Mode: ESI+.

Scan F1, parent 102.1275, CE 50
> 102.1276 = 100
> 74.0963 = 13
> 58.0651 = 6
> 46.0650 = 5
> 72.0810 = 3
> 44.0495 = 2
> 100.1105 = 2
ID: Composition C6H16N+; not identified further. Confidence 1.00. Retention time: 0.0 min.
Assigned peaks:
- 102.1276 precursor
- 74.0963 C4H12N+ loss of C2H4
- 72.0810 C4H10N+ loss of C2H6
- 58.0651 C3H8N+ loss of C3H8
- 46.0650 C2H8N+ loss of C4H8
- 44.0495 C2H6N+ loss of C4H10

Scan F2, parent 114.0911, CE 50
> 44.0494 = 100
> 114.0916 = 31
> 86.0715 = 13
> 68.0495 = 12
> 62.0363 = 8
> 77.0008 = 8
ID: Composition C6H12NO+; not identified further. Confidence 0.99. Retention time: 0.1 min.
Assigned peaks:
- 114.0916 precursor
- 68.0495 C4H6N+ loss of C2H6O
- 44.0494 C2H6N+ loss of C4H6O

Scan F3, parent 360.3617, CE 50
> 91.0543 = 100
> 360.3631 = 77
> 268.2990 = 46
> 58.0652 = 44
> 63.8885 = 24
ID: [M]+ of C25H46N: Cetalkonium, CCCCCCCCCCCCCCCC[N+](C)(C)Cc1ccccc1, or an isomer much like it. Class: Benzene and substituted derivatives. Confidence 0.97. Retention time: 0.1 min.
Candidates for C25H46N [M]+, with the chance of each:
- Cetalkonium, CCCCCCCCCCCCCCCC[N+](C)(C)Cc1ccccc1 (0.48)
- none of these (0.52)
Assigned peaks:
- 360.3631 precursor
- 268.2990 C18H38N+ loss of C7H8
- 91.0543 C7H7+
- 58.0652 C3H8N+

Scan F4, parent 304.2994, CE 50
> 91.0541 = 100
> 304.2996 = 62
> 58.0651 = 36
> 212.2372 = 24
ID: Composition C21H38N+; not identified further. Confidence 1.00. Retention time: 0.2 min.
Assigned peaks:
- 304.2996 precursor
- 212.2372 C14H30N+ loss of C7H8
- 91.0541 C7H7+
- 58.0651 C3H8N+

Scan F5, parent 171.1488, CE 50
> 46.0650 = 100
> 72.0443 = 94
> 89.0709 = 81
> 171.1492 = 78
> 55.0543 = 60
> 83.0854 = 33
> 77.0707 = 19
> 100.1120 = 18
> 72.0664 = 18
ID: C9H18N2O, seen as [M+H]+; assigned to 3-Cyclohexyl-1,1-dimethylurea, CN(C)C(=O)NC1CCCCC1. Class: Organic carbonic acids and derivatives. Confidence 0.91. Retention time: 0.2 min.
Candidates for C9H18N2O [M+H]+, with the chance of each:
- 3-Cyclohexyl-1,1-dimethylurea, CN(C)C(=O)NC1CCCCC1 (0.91)
- none of these (0.09)
Assigned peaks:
- 171.1492 precursor
- 100.1120 C6H14N+ (piece *NC1CCCCC1)
- 89.0709 C3H9N2O+ loss of C6H10
- 83.0854 C6H11+ (piece *C1CCCCC1)
- 77.0707 C2H9N2O+ loss of C7H10
- 72.0443 C3H6NO+ loss of C6H13N
- 55.0543 C4H7+
- 46.0650 C2H8N+

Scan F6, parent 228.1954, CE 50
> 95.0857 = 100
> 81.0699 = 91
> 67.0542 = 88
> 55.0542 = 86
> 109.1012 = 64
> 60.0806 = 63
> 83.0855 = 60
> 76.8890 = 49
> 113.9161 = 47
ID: Composition C13H26NO2+; not identified further. Confidence 1.00. Retention time: 0.2 min.
Assigned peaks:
- 109.1012 C8H13+
- 95.0857 C7H11+
- 83.0855 C6H11+
- 81.0699 C6H9+
- 67.0542 C5H7+
- 60.0806 C3H10N+
- 55.0542 C4H7+

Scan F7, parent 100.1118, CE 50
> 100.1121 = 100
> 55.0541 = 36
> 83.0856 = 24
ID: Composition C6H14N+; not identified further. Confidence 1.00. Retention time: 0.2 min.
Assigned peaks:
- 100.1121 precursor
- 83.0856 C6H11+ loss of NH3
- 55.0541 C4H7+ loss of C2H7N

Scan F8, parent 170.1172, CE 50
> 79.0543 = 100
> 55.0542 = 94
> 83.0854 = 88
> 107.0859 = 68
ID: Composition C9H16NO2+; not identified further. Confidence 1.00. Retention time: 0.2 min.
Assigned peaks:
- 107.0859 C8H11+ loss of CH5NO2
- 83.0854 C6H11+ loss of C3H5NO2
- 79.0543 C6H7+ loss of C3H9NO2
- 55.0542 C4H7+

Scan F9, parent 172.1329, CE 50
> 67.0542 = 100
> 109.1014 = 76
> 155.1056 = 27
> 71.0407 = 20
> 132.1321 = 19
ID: Composition C9H18NO2+; not identified further. Confidence 1.00. Retention time: 0.3 min.
Assigned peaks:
- 155.1056 C9H15O2+ loss of NH3
- 109.1014 C8H13+ loss of CH5NO2
- 67.0542 C5H7+

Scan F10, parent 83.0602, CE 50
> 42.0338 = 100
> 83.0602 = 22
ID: Composition C4H7N2+; not identified further. Confidence 0.99. Retention time: 0.4 min.
Assigned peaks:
- 83.0602 precursor
- 42.0338 C2H4N+ loss of C2H3N

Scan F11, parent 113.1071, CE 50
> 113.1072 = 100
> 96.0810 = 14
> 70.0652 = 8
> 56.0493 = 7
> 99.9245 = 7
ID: Ion C6H13N2+, likely [M+H]+ of C6H12N2; structure open. Confidence 0.91. Retention time: 0.5 min.
Assigned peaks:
- 113.1072 precursor
- 96.0810 C6H10N+ loss of NH3
- 70.0652 C4H8N+ loss of C2H5N
- 56.0493 C3H6N+ loss of C3H7N

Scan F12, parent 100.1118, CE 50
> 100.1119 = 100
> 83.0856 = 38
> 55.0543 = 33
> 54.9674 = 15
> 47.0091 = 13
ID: Composition C6H14N+; not identified further. Confidence 1.00. Retention time: 0.6 min.
Assigned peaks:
- 100.1119 precursor
- 83.0856 C6H11+ loss of NH3
- 55.0543 C4H7+ loss of C2H7N

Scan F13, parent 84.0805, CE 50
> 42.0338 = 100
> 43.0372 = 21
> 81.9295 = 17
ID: Composition C5H10N+; not identified further. May be an in-source fragment. Confidence 1.00. Retention time: 0.7 min.
Assigned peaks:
- 42.0338 C2H4N+ loss of C3H6

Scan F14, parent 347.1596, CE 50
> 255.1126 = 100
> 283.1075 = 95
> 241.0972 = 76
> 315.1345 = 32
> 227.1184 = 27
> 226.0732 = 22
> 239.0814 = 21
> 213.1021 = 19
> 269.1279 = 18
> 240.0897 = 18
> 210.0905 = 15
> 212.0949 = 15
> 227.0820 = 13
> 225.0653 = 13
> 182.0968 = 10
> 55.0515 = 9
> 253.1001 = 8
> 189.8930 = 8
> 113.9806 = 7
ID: Ion C18H23N2O5+, likely [M+H]+ of C18H22N2O5; structure open. Confidence 0.93. Retention time: 0.8 min.
Assigned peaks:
- 315.1345 C17H19N2O4+ loss of CH4O
- 283.1075 C16H15N2O3+ loss of C2H8O2
- 269.1279 C16H17N2O2+ loss of C2H6O3
- 255.1126 C15H15N2O2+ loss of C3H8O3
- 241.0972 C14H13N2O2+
- 240.0897 C14H12N2O2+•
- 227.1184 C14H15N2O+
- 227.0820 C13H11N2O2+
- 226.0732 C13H10N2O2+•
- 213.1021 C13H13N2O+
- 212.0949 C13H12N2O+•
- 210.0905 C14H12NO+
- 182.0968 C13H12N+

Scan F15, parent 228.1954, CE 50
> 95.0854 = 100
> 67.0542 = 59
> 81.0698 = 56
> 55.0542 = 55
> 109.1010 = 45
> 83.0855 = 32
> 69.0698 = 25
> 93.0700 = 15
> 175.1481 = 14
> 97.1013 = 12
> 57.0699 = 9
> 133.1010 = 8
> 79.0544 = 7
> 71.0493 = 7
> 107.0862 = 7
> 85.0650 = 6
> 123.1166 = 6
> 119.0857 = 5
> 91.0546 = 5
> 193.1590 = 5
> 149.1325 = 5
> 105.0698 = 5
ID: Composition C13H26NO2+; not identified further. Confidence 1.00. Retention time: 0.8 min.
Assigned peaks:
- 193.1590 C13H21O+ loss of H2O + NH3
- 175.1481 C13H19+ loss of 2 H2O + NH3
- 149.1325 C11H17+ loss of C2H9NO2
- 133.1010 C10H13+ loss of C3H13NO2
- 123.1166 C9H15+
- 119.0857 C9H11+
- 109.1010 C8H13+
- 107.0862 C8H11+
- 105.0698 C8H9+
- 97.1013 C7H13+
- 95.0854 C7H11+
- 93.0700 C7H9+
- 91.0546 C7H7+
- 85.0650 C5H9O+
- 83.0855 C6H11+
- 81.0698 C6H9+
- 79.0544 C6H7+
- 71.0493 C4H7O+
- 69.0698 C5H9+
- 67.0542 C5H7+
- 57.0699 C4H9+
- 55.0542 C4H7+

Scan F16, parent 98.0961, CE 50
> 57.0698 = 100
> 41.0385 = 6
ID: Composition C6H12N+; not identified further. Confidence 0.99. Retention time: 0.8 min.
Assigned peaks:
- 57.0698 C4H9+ loss of C2H3N
- 41.0385 C3H5+ loss of C3H7N

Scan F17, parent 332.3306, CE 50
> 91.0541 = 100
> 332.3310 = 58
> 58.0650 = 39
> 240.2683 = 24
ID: Composition C23H42N+; not identified further. Confidence 1.00. Retention time: 0.8 min.
Assigned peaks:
- 332.3310 precursor
- 240.2683 C16H34N+ loss of C7H8
- 91.0541 C7H7+
- 58.0650 C3H8N+

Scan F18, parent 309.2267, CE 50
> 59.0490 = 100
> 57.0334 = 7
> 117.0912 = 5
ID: Ion C15H33O6+, likely [M+H]+ of C15H32O6; structure open. Confidence 1.00. Retention time: 0.8 min.
Candidates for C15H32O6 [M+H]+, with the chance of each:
- PPG (5), CC(O)COC(C)COC(C)COC(C)COC(C)CO (0.28)
- CC(O)COCC(C)OC(C)COCC(C)OC(C)CO (0.08)
- CC(O)COC(C)COCC(C)OCC(C)OCC(C)O (0.04)
- OCCCOCCCOCCCOCCCOCCCO (0.03)
- none of these (0.57)
Assigned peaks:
- 117.0912 C6H13O2+
- 59.0490 C3H7O+
- 57.0334 C3H5O+

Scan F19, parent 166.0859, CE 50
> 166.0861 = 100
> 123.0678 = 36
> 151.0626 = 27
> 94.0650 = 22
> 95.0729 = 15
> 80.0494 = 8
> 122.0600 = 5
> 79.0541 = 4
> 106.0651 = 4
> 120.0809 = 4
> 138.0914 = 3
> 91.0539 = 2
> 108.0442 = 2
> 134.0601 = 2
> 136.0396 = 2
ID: Composition C9H12NO2+; not identified further. Confidence 0.99. Retention time: 0.8 min.
Assigned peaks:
- 166.0861 precursor
- 151.0626 C8H9NO2+•
- 138.0914 C8H12NO+ loss of CO
- 136.0396 C7H6NO2+ loss of C2H6
- 134.0601 C8H8NO+ loss of CH4O
- 123.0678 C7H9NO+•
- 122.0600 C7H8NO+ loss of C2H4O
- 120.0809 C8H10N+ loss of CH2O2
- 108.0442 C6H6NO+ loss of C3H6O
- 106.0651 C7H8N+ loss of C2H4O2
- 94.0650 C6H8N+ loss of C3H4O2
- 91.0539 C7H7+ loss of C2H5NO2
- 80.0494 C5H6N+ loss of C4H6O2
- 79.0541 C6H7+ loss of C3H5NO2

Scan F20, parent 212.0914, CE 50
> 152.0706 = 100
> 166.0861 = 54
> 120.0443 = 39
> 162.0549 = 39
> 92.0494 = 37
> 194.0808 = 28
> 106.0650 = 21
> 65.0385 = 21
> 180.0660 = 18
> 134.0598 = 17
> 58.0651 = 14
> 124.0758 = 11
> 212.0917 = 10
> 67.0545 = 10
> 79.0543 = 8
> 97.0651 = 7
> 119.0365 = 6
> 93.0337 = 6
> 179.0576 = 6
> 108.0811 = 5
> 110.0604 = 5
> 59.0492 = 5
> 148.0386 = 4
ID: Composition C10H14NO4+; not identified further. Confidence 1.00. Retention time: 0.9 min.
Assigned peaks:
- 212.0917 precursor
- 194.0808 C10H12NO3+ loss of H2O
- 180.0660 C9H10NO3+ loss of CH4O
- 166.0861 C9H12NO2+ loss of CH2O2
- 162.0549 C9H8NO2+ loss of CH6O2
- 152.0706 C8H10NO2+ loss of C2H4O2
- 148.0386 C8H6NO2+ loss of C2H8O2
- 134.0598 C8H8NO+ loss of C2H6O3
- 124.0758 C7H10NO+ loss of C3H4O3
- 120.0443 C7H6NO+ loss of C3H8O3
- 110.0604 C6H8NO+
- 108.0811 C7H10N+
- 106.0650 C7H8N+
- 97.0651 C6H9O+
- 93.0337 C6H5O+
- 92.0494 C6H6N+
- 79.0543 C6H7+
- 67.0545 C5H7+
- 65.0385 C5H5+
- 59.0492 C3H7O+
- 58.0651 C3H8N+

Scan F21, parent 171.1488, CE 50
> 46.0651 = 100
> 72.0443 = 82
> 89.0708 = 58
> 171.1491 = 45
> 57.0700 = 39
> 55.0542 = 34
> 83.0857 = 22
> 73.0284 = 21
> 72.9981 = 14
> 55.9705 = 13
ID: C9H18N2O, seen as [M+H]+; assigned to 3-Cyclohexyl-1,1-dimethylurea, CN(C)C(=O)NC1CCCCC1. Confidence 0.90. Retention time: 0.9 min.
Candidates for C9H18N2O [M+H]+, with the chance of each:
- 3-Cyclohexyl-1,1-dimethylurea, CN(C)C(=O)NC1CCCCC1 (0.90)
- none of these (0.10)
Assigned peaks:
- 171.1491 precursor
- 89.0708 C3H9N2O+ loss of C6H10
- 83.0857 C6H11+ (piece *C1CCCCC1)
- 72.0443 C3H6NO+ loss of C6H13N
- 57.0700 C4H9+
- 55.0542 C4H7+
- 46.0651 C2H8N+

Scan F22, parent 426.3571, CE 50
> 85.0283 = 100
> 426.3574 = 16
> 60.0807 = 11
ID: Composition C25H48NO4+; not identified further. Confidence 1.00. Retention time: 0.9 min.
Assigned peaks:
- 426.3574 precursor
- 85.0283 C4H5O2+
- 60.0807 C3H10N+

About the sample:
MS platform: Thermo Orbitrap Exploris 240
Sample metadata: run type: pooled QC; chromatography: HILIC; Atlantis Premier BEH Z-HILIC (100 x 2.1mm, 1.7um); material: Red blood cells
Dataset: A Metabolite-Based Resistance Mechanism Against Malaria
